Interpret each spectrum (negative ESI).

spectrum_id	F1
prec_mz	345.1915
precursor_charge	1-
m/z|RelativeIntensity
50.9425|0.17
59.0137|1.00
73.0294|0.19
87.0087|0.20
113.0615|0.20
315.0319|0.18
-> Peaks explained: 113.0615 C6H9O2-, 87.0087 C3H3O3-, 59.0137 C2H3O2-. Ion formula C17H29O7-; adduct and structure open. (p = 0.98). Observed at 869 s. Collision energy 30.

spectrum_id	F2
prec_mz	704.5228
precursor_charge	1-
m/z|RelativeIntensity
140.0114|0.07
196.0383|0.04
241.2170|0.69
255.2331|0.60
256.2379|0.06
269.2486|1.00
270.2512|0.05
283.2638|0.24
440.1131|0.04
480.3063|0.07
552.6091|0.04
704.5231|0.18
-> Peaks explained: 283.2638 C18H35O2-, 269.2486 C17H33O2-, 255.2331 C16H31O2-, 241.2170 C15H29O2-, 196.0383 C5H11NO5P-, 140.0114 C2H7NO4P-. PE 33:0, C38H76NO8P, [M-H]-; phosphatidylethanolamine by its class-specific fragments. Observed at 869 s. Collision energy 30.

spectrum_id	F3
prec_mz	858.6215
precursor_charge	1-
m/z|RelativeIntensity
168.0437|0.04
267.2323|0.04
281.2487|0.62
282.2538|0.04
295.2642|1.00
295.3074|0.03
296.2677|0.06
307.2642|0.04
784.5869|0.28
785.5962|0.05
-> Peaks explained: 295.2642 C19H35O2-, 281.2487 C18H33O2-. PC 18:1_19:1, C45H86NO8P, [M+CH3COO]-; phosphatidylcholine by its class-specific fragments. Observed at 870 s. Collision energy 30.

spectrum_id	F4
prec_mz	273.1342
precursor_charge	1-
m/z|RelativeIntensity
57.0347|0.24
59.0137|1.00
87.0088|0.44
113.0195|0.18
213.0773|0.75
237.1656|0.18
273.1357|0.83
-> Assigned ions: 213.0773 C10H13O5-, 87.0088 C3H3O3-, 59.0137 C2H3O2-, 57.0347 C3H5O-. Ion formula C13H21O6-; adduct and structure open. (p = 1.00). Observed at 870 s. Collision energy 30.

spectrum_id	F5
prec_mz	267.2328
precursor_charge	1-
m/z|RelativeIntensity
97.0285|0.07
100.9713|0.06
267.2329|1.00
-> Ion formula C17H31O2-; adduct and structure open. Possibly formed in the source. (p = 0.96). Observed at 870 s. Collision energy 30.

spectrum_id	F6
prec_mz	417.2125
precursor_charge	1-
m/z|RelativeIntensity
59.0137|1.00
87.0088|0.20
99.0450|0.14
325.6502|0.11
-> Fragment formulas: 87.0088 C3H3O3-, 59.0137 C2H3O2-. Ion formula C20H33O9-; adduct and structure open. (p = 0.92). Observed at 870 s. Collision energy 30.

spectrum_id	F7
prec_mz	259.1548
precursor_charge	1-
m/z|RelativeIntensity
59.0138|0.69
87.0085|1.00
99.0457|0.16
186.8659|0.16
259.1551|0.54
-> Fragment formulas: 99.0457 C5H7O2-, 87.0085 C3H3O3-, 59.0138 C2H3O2-. Ion formula C13H23O5-; adduct and structure open. (p = 1.00). Observed at 870 s. Collision energy 30.

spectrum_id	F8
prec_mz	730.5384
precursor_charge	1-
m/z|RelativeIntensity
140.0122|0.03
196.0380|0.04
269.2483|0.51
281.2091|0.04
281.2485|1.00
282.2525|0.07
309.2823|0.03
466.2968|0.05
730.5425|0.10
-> Fragments: 281.2485 C18H33O2-, 269.2483 C17H33O2-. Lipid: PE 17:0_18:1 (C40H78NO8P, [M-H]-). Observed at 870 s. Collision energy 30.

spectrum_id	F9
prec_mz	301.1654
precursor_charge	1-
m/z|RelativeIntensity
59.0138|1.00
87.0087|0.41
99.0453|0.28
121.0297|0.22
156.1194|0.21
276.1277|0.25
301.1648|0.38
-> Ion formula C15H25O6-; adduct and structure open. (p = 0.99). Observed at 870 s. Collision energy 30.

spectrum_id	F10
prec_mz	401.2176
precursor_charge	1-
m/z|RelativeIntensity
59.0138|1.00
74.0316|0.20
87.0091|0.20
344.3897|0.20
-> Assigned ions: 87.0091 C3H3O3-, 59.0138 C2H3O2-. Ion formula C20H33O8-; adduct and structure open. (p = 0.96). Observed at 871 s. Collision energy 30.

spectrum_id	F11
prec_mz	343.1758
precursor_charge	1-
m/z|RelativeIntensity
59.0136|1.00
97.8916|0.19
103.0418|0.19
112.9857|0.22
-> Ion formula C17H27O7-; adduct and structure open. (p = 0.92). Observed at 871 s. Collision energy 30.

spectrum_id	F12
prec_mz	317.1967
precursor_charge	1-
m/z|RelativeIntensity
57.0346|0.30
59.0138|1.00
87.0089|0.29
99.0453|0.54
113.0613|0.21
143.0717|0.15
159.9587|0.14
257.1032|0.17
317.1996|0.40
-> Assigned ions: 99.0453 C5H7O2-, 59.0138 C2H3O2-, 57.0346 C3H5O-. Ion formula C16H29O6-; adduct and structure open. (p = 0.98). Observed at 871 s. Collision energy 30.

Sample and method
Sample origin: Caenorhabditis elegans
Mass spectrometer: Thermo Orbitrap ID-X Tribrid
Material: whole worms (day 1 adults)
Time: day 1 adult
Genotype: osm-8(dr170) mutant
Medium: NGM plates with OP50, 51 mM NaCl
Method: negative mode lipidomics, C18
Sample: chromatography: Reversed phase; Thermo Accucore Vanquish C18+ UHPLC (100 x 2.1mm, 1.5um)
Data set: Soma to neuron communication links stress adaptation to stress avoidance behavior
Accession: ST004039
